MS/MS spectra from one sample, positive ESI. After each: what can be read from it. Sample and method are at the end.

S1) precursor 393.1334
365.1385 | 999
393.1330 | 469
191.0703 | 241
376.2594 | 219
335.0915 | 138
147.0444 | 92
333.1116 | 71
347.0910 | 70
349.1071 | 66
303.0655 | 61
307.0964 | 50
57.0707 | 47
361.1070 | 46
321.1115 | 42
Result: Composition C23H21O6+; not identified further. Class: Isoflavonoids. (p = 1.00). Energy setting: 27.5.
Assigned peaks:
  57.0707 = C4H9+
  147.0444 = C9H7O2+
  191.0703 = C11H11O3+
  303.0655 = C19H11O4+ (C4H10O2 lost)
  307.0964 = C19H15O4+ (C4H6O2 lost)
  335.0915 = C20H15O5+ (C3H6O lost)
  347.0910 = C21H15O5+ (C2H6O lost)
  349.1071 = C21H17O5+ (C2H4O lost)
  361.1070 = C22H17O5+ (CH4O lost)
  365.1385 = C22H21O5+ (CO lost)
  393.1330 = C23H21O6+ precursor

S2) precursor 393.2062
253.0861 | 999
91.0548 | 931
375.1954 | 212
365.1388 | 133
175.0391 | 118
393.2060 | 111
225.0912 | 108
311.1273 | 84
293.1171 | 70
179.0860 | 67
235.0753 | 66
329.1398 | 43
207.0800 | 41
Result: Composition C25H29O4+; not identified further. Class: Stilbenes. (p = 1.00). Energy setting: 27.5.
Assigned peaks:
  91.0548 = C7H7+
  175.0391 = C10H7O3+
  179.0860 = C14H11+
  207.0800 = C15H11O+
  225.0912 = C15H13O2+
  235.0753 = C16H11O2+
  253.0861 = C16H13O3+
  293.1171 = C19H17O3+
  311.1273 = C19H19O4+ (C6H10 lost)
  375.1954 = C25H27O3+ (H2O lost)
  393.2060 = C25H29O4+ precursor

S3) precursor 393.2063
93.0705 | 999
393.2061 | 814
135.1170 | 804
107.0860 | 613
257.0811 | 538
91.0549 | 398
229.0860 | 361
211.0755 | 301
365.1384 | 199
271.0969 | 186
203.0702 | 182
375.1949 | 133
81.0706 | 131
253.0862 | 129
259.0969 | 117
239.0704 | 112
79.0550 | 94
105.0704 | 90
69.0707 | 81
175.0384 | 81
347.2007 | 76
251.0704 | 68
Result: Composition C25H29O4+; not identified further. (p = 1.00). Energy setting: 27.5.
Assigned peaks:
  69.0707 = C5H9+
  79.0550 = C6H7+
  81.0706 = C6H9+
  91.0549 = C7H7+
  93.0705 = C7H9+
  105.0704 = C8H9+
  107.0860 = C8H11+
  135.1170 = C10H15+
  175.0384 = C10H7O3+
  203.0702 = C12H11O3+
  211.0755 = C14H11O2+
  229.0860 = C14H13O3+
  239.0704 = C15H11O3+
  251.0704 = C16H11O3+
  253.0862 = C16H13O3+
  257.0811 = C15H13O4+
  259.0969 = C15H15O4+
  271.0969 = C16H15O4+
  347.2007 = C24H27O2+ (CH2O2 lost)
  375.1949 = C25H27O3+ (H2O lost)
  393.2061 = C25H29O4+ precursor

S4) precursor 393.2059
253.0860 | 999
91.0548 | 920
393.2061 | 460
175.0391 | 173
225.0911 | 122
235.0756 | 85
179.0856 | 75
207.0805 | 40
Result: Composition C25H29O4+; not identified further. Class: Stilbenes. (p = 1.00). Energy setting: 27.5.
Assigned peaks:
  91.0548 = C7H7+
  175.0391 = C10H7O3+
  179.0856 = C14H11+
  207.0805 = C15H11O+
  225.0911 = C15H13O2+
  235.0756 = C16H11O2+
  253.0860 = C16H13O3+
  393.2061 = C25H29O4+ precursor

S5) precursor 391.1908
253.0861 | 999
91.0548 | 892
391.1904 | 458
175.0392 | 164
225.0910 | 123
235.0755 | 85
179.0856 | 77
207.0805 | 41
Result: Composition C25H27O4+; not identified further. Class: Stilbenes. (p = 1.00). Energy setting: 27.5.
Assigned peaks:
  91.0548 = C7H7+
  175.0392 = C10H7O3+
  179.0856 = C14H11+
  207.0805 = C15H11O+
  225.0910 = C15H13O2+
  235.0755 = C16H11O2+
  253.0861 = C16H13O3+
  391.1904 = C25H27O4+ precursor

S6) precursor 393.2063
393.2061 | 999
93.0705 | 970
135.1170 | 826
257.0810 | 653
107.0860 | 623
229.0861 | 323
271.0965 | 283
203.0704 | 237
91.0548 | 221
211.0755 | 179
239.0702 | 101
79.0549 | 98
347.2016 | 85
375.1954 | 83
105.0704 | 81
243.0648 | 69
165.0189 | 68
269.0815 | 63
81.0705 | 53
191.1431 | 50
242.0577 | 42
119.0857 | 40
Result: Composition C25H29O4+; not identified further. (p = 1.00). Energy setting: 27.5.
Assigned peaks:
  79.0549 = C6H7+
  81.0705 = C6H9+
  91.0548 = C7H7+
  93.0705 = C7H9+
  105.0704 = C8H9+
  107.0860 = C8H11+
  119.0857 = C9H11+
  135.1170 = C10H15+
  165.0189 = C8H5O4+
  191.1431 = C13H19O+
  203.0704 = C12H11O3+
  211.0755 = C14H11O2+
  229.0861 = C14H13O3+
  239.0702 = C15H11O3+
  243.0648 = C14H11O4+
  257.0810 = C15H13O4+
  269.0815 = C16H13O4+
  271.0965 = C16H15O4+
  347.2016 = C24H27O2+ (CH2O2 lost)
  375.1954 = C25H27O3+ (H2O lost)
  393.2061 = C25H29O4+ precursor

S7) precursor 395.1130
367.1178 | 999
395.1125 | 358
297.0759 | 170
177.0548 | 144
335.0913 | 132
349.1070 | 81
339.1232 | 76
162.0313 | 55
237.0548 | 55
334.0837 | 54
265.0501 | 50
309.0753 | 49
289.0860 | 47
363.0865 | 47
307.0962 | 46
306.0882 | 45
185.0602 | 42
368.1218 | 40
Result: Composition C22H19O7+; not identified further. (p = 1.00). Energy setting: 27.5.
Assigned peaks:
  177.0548 = C10H9O3+
  185.0602 = C12H9O2+
  237.0548 = C15H9O3+
  265.0501 = C16H9O4+
  289.0860 = C19H13O3+
  297.0759 = C17H13O5+ (C5H6O2 lost)
  307.0962 = C19H15O4+ (C3H4O3 lost)
  309.0753 = C18H13O5+ (C4H6O2 lost)
  335.0913 = C20H15O5+ (C2H4O2 lost)
  339.1232 = C20H19O5+ (C2O2 lost)
  349.1070 = C21H17O5+ (CH2O2 lost)
  363.0865 = C21H15O6+ (CH4O lost)
  367.1178 = C21H19O6+ (CO lost)
  395.1125 = C22H19O7+ precursor

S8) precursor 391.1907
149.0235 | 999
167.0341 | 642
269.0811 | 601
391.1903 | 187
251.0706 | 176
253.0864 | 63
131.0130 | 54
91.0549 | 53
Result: Composition C25H27O4+; not identified further. (p = 1.00). Energy setting: 27.5.
Candidates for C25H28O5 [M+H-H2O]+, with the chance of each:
  0.11 C=C(C)C(O)CCC(C)=CCc1c(O)ccc(C(=O)C=Cc2ccc(O)cc2)c1O
  0.89 something else
Assigned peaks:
  91.0549 = C7H7+
  149.0235 = C8H5O3+
  167.0341 = C8H7O4+
  251.0706 = C16H11O3+
  253.0864 = C16H13O3+
  269.0811 = C16H13O4+
  391.1903 = C25H27O4+ precursor

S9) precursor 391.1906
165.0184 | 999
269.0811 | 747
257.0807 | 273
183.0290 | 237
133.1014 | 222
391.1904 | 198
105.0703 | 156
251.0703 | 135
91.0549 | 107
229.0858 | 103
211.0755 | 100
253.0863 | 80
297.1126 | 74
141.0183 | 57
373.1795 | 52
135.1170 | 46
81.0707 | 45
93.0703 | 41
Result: Composition C25H27O4+; not identified further. Class: Flavonoids. (p = 0.98). Energy setting: 27.5.
Assigned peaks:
  81.0707 = C6H9+
  91.0549 = C7H7+
  93.0703 = C7H9+
  105.0703 = C8H9+
  133.1014 = C10H13+
  135.1170 = C10H15+
  141.0183 = C6H5O4+
  165.0184 = C8H5O4+
  211.0755 = C14H11O2+
  229.0858 = C14H13O3+
  251.0703 = C16H11O3+
  253.0863 = C16H13O3+
  257.0807 = C15H13O4+
  269.0811 = C16H13O4+
  297.1126 = C18H17O4+ (C7H10 lost)
  373.1795 = C25H25O3+ (H2O lost)
  391.1904 = C25H27O4+ precursor

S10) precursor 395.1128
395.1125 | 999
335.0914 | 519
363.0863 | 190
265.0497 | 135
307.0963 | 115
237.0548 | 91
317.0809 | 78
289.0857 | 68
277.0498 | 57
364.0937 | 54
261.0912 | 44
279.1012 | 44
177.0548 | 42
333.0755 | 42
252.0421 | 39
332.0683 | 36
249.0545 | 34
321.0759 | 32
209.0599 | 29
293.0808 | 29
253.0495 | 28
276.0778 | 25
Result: Composition C22H19O7+; not identified further. (p = 1.00). Energy setting: 27.5.
Assigned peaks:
  177.0548 = C10H9O3+
  209.0599 = C14H9O2+
  237.0548 = C15H9O3+
  249.0545 = C16H9O3+
  253.0495 = C15H9O4+
  261.0912 = C18H13O2+
  265.0497 = C16H9O4+
  277.0498 = C17H9O4+
  279.1012 = C18H15O3+
  289.0857 = C19H13O3+
  293.0808 = C18H13O4+
  307.0963 = C19H15O4+ (C3H4O3 lost)
  317.0809 = C20H13O4+ (C2H6O3 lost)
  321.0759 = C19H13O5+ (C3H6O2 lost)
  333.0755 = C20H13O5+ (C2H6O2 lost)
  335.0914 = C20H15O5+ (C2H4O2 lost)
  363.0863 = C21H15O6+ (CH4O lost)
  364.0937 = C21H16O6+•
  395.1125 = C22H19O7+ precursor

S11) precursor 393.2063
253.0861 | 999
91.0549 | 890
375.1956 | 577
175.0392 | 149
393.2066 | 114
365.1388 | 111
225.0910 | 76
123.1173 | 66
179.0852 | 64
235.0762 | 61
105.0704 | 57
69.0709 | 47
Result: Composition C25H29O4+; not identified further. Class: Stilbenes. (p = 1.00). Energy setting: 27.5.
Assigned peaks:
  69.0709 = C5H9+
  91.0549 = C7H7+
  105.0704 = C8H9+
  123.1173 = C9H15+
  175.0392 = C10H7O3+
  179.0852 = C14H11+
  225.0910 = C15H13O2+
  235.0762 = C16H11O2+
  253.0861 = C16H13O3+
  375.1956 = C25H27O3+ (H2O lost)
  393.2066 = C25H29O4+ precursor

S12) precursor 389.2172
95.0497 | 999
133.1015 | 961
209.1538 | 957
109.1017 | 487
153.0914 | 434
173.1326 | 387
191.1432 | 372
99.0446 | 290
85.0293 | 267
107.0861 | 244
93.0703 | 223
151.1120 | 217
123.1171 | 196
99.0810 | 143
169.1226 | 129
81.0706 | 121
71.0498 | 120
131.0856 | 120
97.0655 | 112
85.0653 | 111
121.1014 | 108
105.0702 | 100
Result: Ion C19H33O8+, likely [M+H]+ of C19H32O8; structure open. (p = 0.95). Energy setting: 27.5.
Assigned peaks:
  71.0498 = C4H7O+
  81.0706 = C6H9+
  85.0293 = C4H5O2+
  85.0653 = C5H9O+
  93.0703 = C7H9+
  95.0497 = C6H7O+
  97.0655 = C6H9O+
  99.0446 = C5H7O2+
  99.0810 = C6H11O+
  105.0702 = C8H9+
  107.0861 = C8H11+
  109.1017 = C8H13+
  121.1014 = C9H13+
  123.1171 = C9H15+
  131.0856 = C10H11+
  133.1015 = C10H13+
  151.1120 = C10H15O+
  153.0914 = C9H13O2+
  169.1226 = C10H17O2+
  173.1326 = C13H17+
  191.1432 = C13H19O+
  209.1538 = C13H21O2+

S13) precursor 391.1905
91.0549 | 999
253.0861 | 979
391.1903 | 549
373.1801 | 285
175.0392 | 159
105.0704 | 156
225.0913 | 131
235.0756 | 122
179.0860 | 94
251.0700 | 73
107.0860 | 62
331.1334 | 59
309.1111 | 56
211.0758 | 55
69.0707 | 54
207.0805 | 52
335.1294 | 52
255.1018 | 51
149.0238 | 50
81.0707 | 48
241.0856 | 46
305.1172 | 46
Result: Composition C25H27O4+; not identified further. Class: Stilbenes. (p = 1.00). Energy setting: 27.5.
Assigned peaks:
  69.0707 = C5H9+
  81.0707 = C6H9+
  91.0549 = C7H7+
  105.0704 = C8H9+
  107.0860 = C8H11+
  149.0238 = C8H5O3+
  175.0392 = C10H7O3+
  179.0860 = C14H11+
  207.0805 = C15H11O+
  211.0758 = C14H11O2+
  225.0913 = C15H13O2+
  235.0756 = C16H11O2+
  241.0856 = C15H13O3+
  251.0700 = C16H11O3+
  253.0861 = C16H13O3+
  255.1018 = C16H15O3+
  305.1172 = C20H17O3+ (C5H10O lost)
  331.1334 = C22H19O3+ (C3H8O lost)
  373.1801 = C25H25O3+ (H2O lost)
  391.1903 = C25H27O4+ precursor

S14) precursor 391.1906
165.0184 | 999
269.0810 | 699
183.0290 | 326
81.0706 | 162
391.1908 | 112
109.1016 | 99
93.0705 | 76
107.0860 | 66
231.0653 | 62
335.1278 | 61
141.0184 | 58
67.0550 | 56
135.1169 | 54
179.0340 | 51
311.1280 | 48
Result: Composition C25H27O4+; not identified further. Class: Flavonoids. (p = 0.98). Energy setting: 27.5.
Assigned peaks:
  67.0550 = C5H7+
  81.0706 = C6H9+
  93.0705 = C7H9+
  107.0860 = C8H11+
  109.1016 = C8H13+
  135.1169 = C10H15+
  141.0184 = C6H5O4+
  165.0184 = C8H5O4+
  179.0340 = C9H7O4+
  231.0653 = C13H11O4+
  269.0810 = C16H13O4+
  311.1280 = C19H19O4+ (C6H8 lost)
  335.1278 = C21H19O4+ (C4H8 lost)
  391.1908 = C25H27O4+ precursor

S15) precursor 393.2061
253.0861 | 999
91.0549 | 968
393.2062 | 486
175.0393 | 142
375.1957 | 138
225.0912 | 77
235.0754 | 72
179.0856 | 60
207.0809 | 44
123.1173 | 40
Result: Composition C25H29O4+; not identified further. Class: Stilbenes. (p = 1.00). Energy setting: 27.5.
Assigned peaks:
  91.0549 = C7H7+
  123.1173 = C9H15+
  175.0393 = C10H7O3+
  179.0856 = C14H11+
  207.0809 = C15H11O+
  225.0912 = C15H13O2+
  235.0754 = C16H11O2+
  253.0861 = C16H13O3+
  375.1957 = C25H27O3+ (H2O lost)
  393.2062 = C25H29O4+ precursor

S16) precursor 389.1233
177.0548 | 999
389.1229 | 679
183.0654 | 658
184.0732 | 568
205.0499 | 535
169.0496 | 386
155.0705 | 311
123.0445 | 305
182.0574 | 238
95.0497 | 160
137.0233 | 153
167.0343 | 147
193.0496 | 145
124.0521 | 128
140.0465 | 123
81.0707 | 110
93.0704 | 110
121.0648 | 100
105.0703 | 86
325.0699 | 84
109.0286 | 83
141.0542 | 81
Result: Formula only (level 4): C20H20O8, [M+H]+. Energy setting: 27.5.
Assigned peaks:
  81.0707 = C6H9+
  93.0704 = C7H9+
  95.0497 = C6H7O+
  105.0703 = C8H9+
  109.0286 = C6H5O2+
  121.0648 = C8H9O+
  123.0445 = C7H7O2+
  124.0521 = C7H8O2+•
  137.0233 = C7H5O3+
  140.0465 = C7H8O3+•
  141.0542 = C7H9O3+
  155.0705 = C8H11O3+
  167.0343 = C8H7O4+
  169.0496 = C8H9O4+
  177.0548 = C10H9O3+
  182.0574 = C9H10O4+•
  183.0654 = C9H11O4+
  184.0732 = C9H12O4+•
  193.0496 = C10H9O4+
  205.0499 = C11H9O4+
  389.1229 = C20H21O8+ precursor

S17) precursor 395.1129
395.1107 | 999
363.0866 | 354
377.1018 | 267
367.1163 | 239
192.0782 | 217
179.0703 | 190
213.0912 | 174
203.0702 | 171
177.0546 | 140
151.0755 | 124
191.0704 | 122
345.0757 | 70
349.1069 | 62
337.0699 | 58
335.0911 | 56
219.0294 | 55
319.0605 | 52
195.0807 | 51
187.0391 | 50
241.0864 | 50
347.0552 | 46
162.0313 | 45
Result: Ion C22H19O7+, likely [M+H]+ of C22H18O7; structure open. (p = 0.91). Energy setting: 27.5.
Assigned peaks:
  151.0755 = C9H11O2+
  162.0313 = C9H6O3+•
  177.0546 = C10H9O3+
  179.0703 = C10H11O3+
  187.0391 = C11H7O3+
  191.0704 = C11H11O3+
  192.0782 = C11H12O3+•
  195.0807 = C14H11O+
  203.0702 = C12H11O3+
  213.0912 = C14H13O2+
  219.0294 = C11H7O5+
  241.0864 = C15H13O3+
  319.0605 = C19H11O5+ (C3H8O2 lost)
  335.0911 = C20H15O5+ (C2H4O2 lost)
  345.0757 = C21H13O5+ (CH6O2 lost)
  347.0552 = C20H11O6+ (C2H8O lost)
  349.1069 = C21H17O5+ (CH2O2 lost)
  363.0866 = C21H15O6+ (CH4O lost)
  377.1018 = C22H17O6+ (H2O lost)
  395.1107 = C22H19O7+ precursor

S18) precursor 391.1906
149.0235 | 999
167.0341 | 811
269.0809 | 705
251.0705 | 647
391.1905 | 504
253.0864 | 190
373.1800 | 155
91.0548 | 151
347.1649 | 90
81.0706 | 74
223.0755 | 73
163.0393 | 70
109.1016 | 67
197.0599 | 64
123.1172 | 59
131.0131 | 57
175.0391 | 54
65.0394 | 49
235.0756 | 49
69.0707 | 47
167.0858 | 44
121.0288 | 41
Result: Composition C25H27O4+; not identified further. (p = 1.00). Energy setting: 27.5.
Assigned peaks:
  65.0394 = C5H5+
  69.0707 = C5H9+
  81.0706 = C6H9+
  91.0548 = C7H7+
  109.1016 = C8H13+
  121.0288 = C7H5O2+
  123.1172 = C9H15+
  149.0235 = C8H5O3+
  163.0393 = C9H7O3+
  167.0341 = C8H7O4+
  167.0858 = C13H11+
  175.0391 = C10H7O3+
  197.0599 = C13H9O2+
  223.0755 = C15H11O2+
  235.0756 = C16H11O2+
  251.0705 = C16H11O3+
  253.0864 = C16H13O3+
  269.0809 = C16H13O4+
  347.1649 = C23H23O3+ (C2H4O lost)
  373.1800 = C25H25O3+ (H2O lost)
  391.1905 = C25H27O4+ precursor

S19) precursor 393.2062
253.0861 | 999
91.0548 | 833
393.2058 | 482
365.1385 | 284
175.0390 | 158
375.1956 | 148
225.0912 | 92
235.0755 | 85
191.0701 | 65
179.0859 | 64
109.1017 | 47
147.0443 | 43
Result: Composition C25H29O4+; not identified further. Class: Stilbenes. (p = 1.00). Energy setting: 27.5.
Assigned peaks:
  91.0548 = C7H7+
  109.1017 = C8H13+
  147.0443 = C9H7O2+
  175.0390 = C10H7O3+
  179.0859 = C14H11+
  191.0701 = C11H11O3+
  225.0912 = C15H13O2+
  235.0755 = C16H11O2+
  253.0861 = C16H13O3+
  375.1956 = C25H27O3+ (H2O lost)
  393.2058 = C25H29O4+ precursor

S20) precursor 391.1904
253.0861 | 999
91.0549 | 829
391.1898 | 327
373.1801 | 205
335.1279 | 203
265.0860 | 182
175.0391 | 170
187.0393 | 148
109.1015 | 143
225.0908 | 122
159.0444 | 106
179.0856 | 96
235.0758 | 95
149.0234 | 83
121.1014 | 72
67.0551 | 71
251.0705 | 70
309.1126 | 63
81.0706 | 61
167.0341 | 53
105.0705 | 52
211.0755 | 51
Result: Composition C25H27O4+; not identified further. Class: Stilbenes. (p = 1.00). Energy setting: 27.5.
Assigned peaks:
  67.0551 = C5H7+
  81.0706 = C6H9+
  91.0549 = C7H7+
  105.0705 = C8H9+
  109.1015 = C8H13+
  121.1014 = C9H13+
  149.0234 = C8H5O3+
  159.0444 = C10H7O2+
  167.0341 = C8H7O4+
  175.0391 = C10H7O3+
  179.0856 = C14H11+
  187.0393 = C11H7O3+
  211.0755 = C14H11O2+
  225.0908 = C15H13O2+
  235.0758 = C16H11O2+
  251.0705 = C16H11O3+
  253.0861 = C16H13O3+
  265.0860 = C17H13O3+
  309.1126 = C19H17O4+ (C6H10 lost)
  335.1279 = C21H19O4+ (C4H8 lost)
  373.1801 = C25H25O3+ (H2O lost)
  391.1898 = C25H27O4+ precursor

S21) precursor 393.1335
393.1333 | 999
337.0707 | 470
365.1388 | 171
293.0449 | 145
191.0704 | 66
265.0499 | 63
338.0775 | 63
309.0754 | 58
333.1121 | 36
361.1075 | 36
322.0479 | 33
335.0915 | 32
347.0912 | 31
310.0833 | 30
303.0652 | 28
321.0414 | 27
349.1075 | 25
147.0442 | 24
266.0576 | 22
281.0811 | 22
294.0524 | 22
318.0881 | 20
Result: Composition C23H21O6+; not identified further. (p = 0.99). Energy setting: 27.5.
Assigned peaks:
  147.0442 = C9H7O2+
  191.0704 = C11H11O3+
  265.0499 = C16H9O4+
  281.0811 = C17H13O4+
  293.0449 = C17H9O5+
  303.0652 = C19H11O4+ (C4H10O2 lost)
  309.0754 = C18H13O5+ (C5H8O lost)
  333.1121 = C21H17O4+ (C2H4O2 lost)
  335.0915 = C20H15O5+ (C3H6O lost)
  337.0707 = C19H13O6+ (C4H8 lost)
  347.0912 = C21H15O5+ (C2H6O lost)
  349.1075 = C21H17O5+ (C2H4O lost)
  361.1075 = C22H17O5+ (CH4O lost)
  365.1388 = C22H21O5+ (CO lost)
  393.1333 = C23H21O6+ precursor

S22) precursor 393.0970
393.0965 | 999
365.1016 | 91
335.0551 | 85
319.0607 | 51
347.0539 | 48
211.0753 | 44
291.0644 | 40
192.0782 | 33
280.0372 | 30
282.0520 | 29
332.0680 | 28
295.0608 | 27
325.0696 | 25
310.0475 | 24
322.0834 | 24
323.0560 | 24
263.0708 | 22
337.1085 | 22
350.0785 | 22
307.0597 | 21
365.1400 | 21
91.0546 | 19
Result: Composition C22H17O7+; not identified further. (p = 1.00). Energy setting: 27.5.
Assigned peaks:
  91.0546 = C7H7+
  211.0753 = C14H11O2+
  263.0708 = C17H11O3+
  282.0520 = C16H10O5+•
  295.0608 = C17H11O5+ (C5H6O2 lost)
  307.0597 = C18H11O5+ (C4H6O2 lost)
  310.0475 = C17H10O6+•
  319.0607 = C19H11O5+ (C3H6O2 lost)
  322.0834 = C19H14O5+•
  323.0560 = C18H11O6+ (C4H6O lost)
  332.0680 = C20H12O5+•
  335.0551 = C19H11O6+ (C3H6O lost)
  337.1085 = C20H17O5+ (C2O2 lost)
  350.0785 = C20H14O6+•
  365.1016 = C21H17O6+ (CO lost)
  393.0965 = C22H17O7+ precursor

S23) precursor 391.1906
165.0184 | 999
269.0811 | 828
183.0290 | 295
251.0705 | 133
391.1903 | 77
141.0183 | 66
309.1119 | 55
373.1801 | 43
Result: Composition C25H27O4+; not identified further. Class: Flavonoids. (p = 0.98). Energy setting: 27.5.
Assigned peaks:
  141.0183 = C6H5O4+
  165.0184 = C8H5O4+
  251.0705 = C16H11O3+
  269.0811 = C16H13O4+
  309.1119 = C19H17O4+ (C6H10 lost)
  373.1801 = C25H25O3+ (H2O lost)
  391.1903 = C25H27O4+ precursor

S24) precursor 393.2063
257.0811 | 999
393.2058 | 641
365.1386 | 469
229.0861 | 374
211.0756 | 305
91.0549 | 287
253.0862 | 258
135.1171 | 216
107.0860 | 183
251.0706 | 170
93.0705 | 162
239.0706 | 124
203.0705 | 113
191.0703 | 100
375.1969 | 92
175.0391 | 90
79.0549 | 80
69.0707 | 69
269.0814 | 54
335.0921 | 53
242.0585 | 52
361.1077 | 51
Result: Composition C25H29O4+; not identified further. (p = 1.00). Energy setting: 27.5.
Assigned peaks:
  69.0707 = C5H9+
  79.0549 = C6H7+
  91.0549 = C7H7+
  93.0705 = C7H9+
  107.0860 = C8H11+
  135.1171 = C10H15+
  175.0391 = C10H7O3+
  191.0703 = C11H11O3+
  203.0705 = C12H11O3+
  211.0756 = C14H11O2+
  229.0861 = C14H13O3+
  239.0706 = C15H11O3+
  251.0706 = C16H11O3+
  253.0862 = C16H13O3+
  257.0811 = C15H13O4+
  269.0814 = C16H13O4+
  375.1969 = C25H27O3+ (H2O lost)
  393.2058 = C25H29O4+ precursor

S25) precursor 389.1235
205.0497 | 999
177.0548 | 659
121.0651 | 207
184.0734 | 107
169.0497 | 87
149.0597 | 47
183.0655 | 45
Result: Composition C20H21O8+; not identified further. (p = 0.95). Energy setting: 27.5.
Assigned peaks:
  121.0651 = C8H9O+
  149.0597 = C9H9O2+
  169.0497 = C8H9O4+
  177.0548 = C10H9O3+
  183.0655 = C9H11O4+
  184.0734 = C9H12O4+•
  205.0497 = C11H9O4+

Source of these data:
Species named by the depositors: Amorpha fruticosa
MS platform: Q Exactive
Dataset: Reference metabolome of Amorpha fruticosa, several tissues, redundant spectra removed
